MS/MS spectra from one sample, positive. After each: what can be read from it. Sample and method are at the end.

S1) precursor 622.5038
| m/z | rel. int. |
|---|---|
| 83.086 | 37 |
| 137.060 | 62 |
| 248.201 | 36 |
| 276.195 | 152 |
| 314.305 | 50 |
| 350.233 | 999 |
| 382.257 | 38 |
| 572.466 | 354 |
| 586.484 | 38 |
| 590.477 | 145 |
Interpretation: Composition C37H68NO6+; not identified further. Estimated probability 0.93. RT = 557 s.
Peak formulas, by exact mass: 590.477 C36H64NO5+; 572.466 C36H62NO4+; 350.233 C20H32NO4+; 314.305 C19H40NO2+; 276.195 C17H26NO2+; 137.060 C8H9O2+

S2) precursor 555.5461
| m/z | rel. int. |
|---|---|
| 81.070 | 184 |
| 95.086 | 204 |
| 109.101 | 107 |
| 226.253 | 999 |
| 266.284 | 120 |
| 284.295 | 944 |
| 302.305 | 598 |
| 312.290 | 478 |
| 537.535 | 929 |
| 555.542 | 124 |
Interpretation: Ion C34H71N2O3+, likely [M+H]+ of C34H70N2O3; structure open. Class: Sphingolipids. Estimated probability 0.94. RT = 565 s.
Peak formulas, by exact mass: 555.542 precursor; 537.535 C34H69N2O2+; 312.290 C19H38NO2+; 302.305 C18H40NO2+; 284.295 C18H38NO+; 266.284 C18H36N+; 226.253 C15H32N+; 109.101 C8H13+; 95.086 C7H11+; 81.070 C6H9+

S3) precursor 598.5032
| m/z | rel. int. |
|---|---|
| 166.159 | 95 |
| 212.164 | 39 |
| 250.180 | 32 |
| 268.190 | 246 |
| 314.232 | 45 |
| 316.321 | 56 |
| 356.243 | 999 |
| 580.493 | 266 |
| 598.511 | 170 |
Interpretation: Tentative composition C35H68NO6+. Estimated probability 0.79. RT = 552 s.
Peak formulas, by exact mass: 598.511 precursor; 580.493 C35H66NO5+; 356.243 C19H34NO5+; 316.321 C19H42NO2+; 314.232 C17H32NO4+; 268.190 C15H26NO3+; 166.159 C11H20N+

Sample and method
Organism or sample type: Tunicata
MS platform: 6545 Q-TOF LC/MS
Preparation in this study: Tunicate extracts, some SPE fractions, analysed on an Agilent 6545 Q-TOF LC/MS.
Material: tunicate
Method: Agilent 6545 Q-TOF LC/MS
Project: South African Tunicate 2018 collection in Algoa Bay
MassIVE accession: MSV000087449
